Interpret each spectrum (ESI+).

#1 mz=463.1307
463.126 : 0.225 "precursor" / 355.069 : 0.188 "C19H10F3N2O2+" / 299.062 : 1.000 "C16H13NO3S+•" / 285.009 : 0.189 / 283.030 : 0.119 "C15H9NO3S+•" / 281.051 : 0.095 / 268.979 : 0.042 / 267.000 : 0.042 / 227.022 : 0.155 / 225.043 : 0.587 / 223.064 : 0.604 / 167.055 : 0.182 / 149.045 : 0.093 / 133.102 : 0.068 "C10H13+" / 133.065 : 0.066 "C9H9O+" / 119.086 : 0.044 "C9H11+" / 107.086 : 0.059 "C8H11+" / 101.071 : 0.054 "C4H9N2O+" / 95.086 : 0.043 "C7H11+" / 91.058 : 0.152 "C4H11S+" / 85.066 : 0.069 "C5H9O+" / 83.086 : 0.045 "C6H11+"
-> Composition C23H22F3N2O3S+; not identified further. Confidence 0.92. RT = 654 s

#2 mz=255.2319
255.231 : 0.515 "precursor" / 240.115 : 0.227 / 237.222 : 0.771 "C16H29O+ (H2O lost)" / 225.091 : 0.081 / 219.211 : 0.277 "C16H27+ (2 H2O lost)" / 155.143 : 0.469 "C10H19O+" / 149.133 : 0.139 / 137.133 : 0.219 "C10H17+" / 135.117 : 0.385 "C10H15+" / 123.117 : 0.181 "C9H15+" / 121.101 : 0.246 "C9H13+" / 109.102 : 0.267 "C8H13+" / 107.086 : 0.160 "C8H11+" / 97.102 : 0.169 "C7H13+" / 97.065 : 0.594 "C6H9O+" / 95.086 : 1.000 "C7H11+" / 93.071 : 0.250 "C7H9+" / 85.102 : 0.317 "C6H13+" / 85.065 : 0.417 "C5H9O+" / 83.086 : 0.202 "C6H11+" / 81.071 : 0.920 "C6H9+" / 79.055 : 0.109 "C6H7+"
-> Composition C16H31O2+; not identified further. Confidence 1.00. RT = 655 s

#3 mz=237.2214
237.221 : 1.000 "precursor" / 219.138 : 0.043 / 195.174 : 0.040 "C13H23O+ (C3H6 lost)" / 181.159 : 0.068 "C12H21O+ (C4H8 lost)" / 167.143 : 0.088 "C11H19O+ (C5H10 lost)" / 163.149 : 0.049 "C12H19+ (C4H10O lost)" / 153.128 : 0.220 "C10H17O+ (C6H12 lost)" / 153.091 : 0.042 / 149.132 : 0.040 "C11H17+ (C5H12O lost)" / 139.112 : 0.095 "C9H15O+ (C7H14 lost)" / 135.117 : 0.101 "C10H15+" / 125.096 : 0.185 "C8H13O+" / 123.117 : 0.057 "C9H15+" / 121.101 : 0.079 "C9H13+" / 111.081 : 0.085 "C7H11O+" / 109.101 : 0.097 "C8H13+" / 107.086 : 0.083 "C8H11+" / 97.065 : 0.101 "C6H9O+" / 95.086 : 0.112 "C7H11+" / 93.071 : 0.063 "C7H9+" / 85.102 : 0.056 "C6H13+" / 81.070 : 0.065 "C6H9+"
-> Composition C16H29O+; not identified further. Confidence 1.00. RT = 657 s

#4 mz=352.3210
352.322 : 0.221 "precursor" / 335.295 : 1.000 "C22H39O2+ (NH3 lost)" / 317.284 : 0.128 / 303.195 : 0.243 / 247.133 : 0.119 / 198.185 : 0.126 "C12H24NO+" / 187.149 : 0.100 "C14H19+" / 185.154 : 0.100 "C11H21O2+" / 163.076 : 0.094 / 149.133 : 0.099 "C11H17+" / 142.159 : 0.516 "C9H20N+" / 137.133 : 0.134 "C10H17+" / 135.117 : 0.144 "C10H15+" / 123.117 : 0.273 "C9H15+" / 121.102 : 0.175 "C9H13+" / 109.102 : 0.499 "C8H13+" / 107.086 : 0.142 "C8H11+" / 97.102 : 0.152 "C7H13+" / 95.086 : 0.852 "C7H11+" / 93.071 : 0.112 "C7H9+" / 83.086 : 0.227 "C6H11+" / 81.071 : 0.710 "C6H9+"
-> Composition C22H42NO2+; not identified further. Confidence 0.93. RT = 660 s

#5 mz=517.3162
517.312 : 0.047 "precursor" / 461.252 : 0.100 / 389.229 : 0.040 / 313.159 : 0.024 / 293.174 : 0.086 / 264.887 : 0.122 / 255.122 : 0.024 / 253.122 : 0.028 / 237.112 : 1.000 "C13H17O4+" / 219.102 : 0.041 "C13H15O3+" / 209.117 : 0.909 "C12H17O3+" / 207.138 : 0.023 / 191.107 : 0.064 "C12H15O2+" / 187.111 : 0.022 / 183.971 : 0.038 / 181.050 : 0.082 "C9H9O4+" / 163.039 : 0.044 "C9H7O3+" / 153.055 : 0.088 "C8H9O3+" / 121.102 : 0.036 / 119.086 : 0.023 / 111.044 : 0.042 "C6H7O2+" / 95.086 : 0.031
-> Composition C30H45O7+; not identified further. Confidence 0.99. RT = 662 s

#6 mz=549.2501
549.250 : 1.000 "precursor" / 531.240 : 0.025 "C33H31N4O3+ (H2O lost)" / 521.252 : 0.046 / 505.261 : 0.139 "C32H33N4O2+ (CO2 lost)" / 504.251 : 0.058 / 503.244 : 0.089 / 493.218 : 0.030 / 477.265 : 0.216 "C31H33N4O+ (C2O3 lost)" / 459.222 : 0.022 / 448.225 : 0.062 / 416.226 : 0.024 "C30H28N2+•" / 343.934 : 0.019 / 313.193 : 0.022 / 274.225 : 0.020 / 238.896 : 0.021 / 227.200 : 0.025 / 115.836 : 0.019 / 86.880 : 0.018
-> Composition C33H33N4O4+; not identified further. Confidence 0.91. RT = 684 s

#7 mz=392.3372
267.229 : 0.023 / 167.034 : 0.017 / 150.027 : 0.049 / 149.024 : 0.120 / 136.097 : 0.016 / 119.071 : 0.135 "C5H11O3+" / 107.071 : 0.344 "C4H11O3+" / 89.060 : 0.486 / 87.045 : 1.000 "C4H7O2+"
-> Best ion formula, uncertain: C21H46NO5+. Confidence 0.61. RT = 684 s

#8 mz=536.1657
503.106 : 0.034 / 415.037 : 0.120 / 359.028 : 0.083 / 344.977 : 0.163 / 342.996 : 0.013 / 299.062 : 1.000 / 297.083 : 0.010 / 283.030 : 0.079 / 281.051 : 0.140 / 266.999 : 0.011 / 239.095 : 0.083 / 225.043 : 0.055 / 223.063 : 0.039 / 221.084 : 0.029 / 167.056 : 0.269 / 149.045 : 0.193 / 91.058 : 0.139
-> No confident match or formula. RT = 704 s

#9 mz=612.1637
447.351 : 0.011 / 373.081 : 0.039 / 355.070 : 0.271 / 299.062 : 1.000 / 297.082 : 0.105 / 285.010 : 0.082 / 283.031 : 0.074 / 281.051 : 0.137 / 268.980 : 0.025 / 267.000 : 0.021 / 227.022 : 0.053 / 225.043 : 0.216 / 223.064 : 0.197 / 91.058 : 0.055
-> Not annotated. RT = 733 s

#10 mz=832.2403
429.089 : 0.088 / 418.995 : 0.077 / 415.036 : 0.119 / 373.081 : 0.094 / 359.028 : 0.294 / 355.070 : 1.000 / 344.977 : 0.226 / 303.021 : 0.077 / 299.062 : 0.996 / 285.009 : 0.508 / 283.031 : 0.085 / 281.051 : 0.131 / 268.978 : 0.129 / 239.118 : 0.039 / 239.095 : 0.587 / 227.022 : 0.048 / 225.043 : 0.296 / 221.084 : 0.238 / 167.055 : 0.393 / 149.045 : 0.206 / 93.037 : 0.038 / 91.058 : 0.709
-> Not annotated. RT = 746 s

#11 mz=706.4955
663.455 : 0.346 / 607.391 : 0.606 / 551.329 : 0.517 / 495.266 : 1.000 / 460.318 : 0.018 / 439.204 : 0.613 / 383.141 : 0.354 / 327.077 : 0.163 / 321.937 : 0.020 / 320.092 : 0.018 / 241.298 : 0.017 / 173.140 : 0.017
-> Not annotated. RT = 757 s

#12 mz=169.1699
169.170 : 0.382 "precursor" / 167.154 : 0.079 / 154.146 : 0.030 / 151.075 : 0.018 / 146.030 : 0.030 / 140.131 : 0.230 / 139.123 : 0.079 "C8H15N2+ (C2H6 lost)" / 127.972 : 0.025 / 126.128 : 0.344 "C8H16N+ (C2H5N lost)" / 125.108 : 0.864 "C7H13N2+ (C3H8 lost)" / 124.112 : 1.000 "C8H14N+ (C2H7N lost)" / 123.081 : 0.027 / 109.065 : 0.032 / 104.974 : 0.019 / 104.967 : 0.036 / 100.113 : 0.037 / 98.097 : 0.076 "C6H12N+ (C4H9N lost)" / 96.081 : 0.089 "C6H10N+ (C4H11N lost)" / 86.965 : 0.092 / 86.956 : 0.134 / 84.081 : 0.084 "C5H10N+ (C5H11N lost)" / 81.071 : 0.023
-> C10H21N2+; most likely C10H20N2 as [M+H]+. No structure assigned. Confidence 0.91. RT = 792 s

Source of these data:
Source given for the study: environmental samples
MS platform: Q Exactive
Preparation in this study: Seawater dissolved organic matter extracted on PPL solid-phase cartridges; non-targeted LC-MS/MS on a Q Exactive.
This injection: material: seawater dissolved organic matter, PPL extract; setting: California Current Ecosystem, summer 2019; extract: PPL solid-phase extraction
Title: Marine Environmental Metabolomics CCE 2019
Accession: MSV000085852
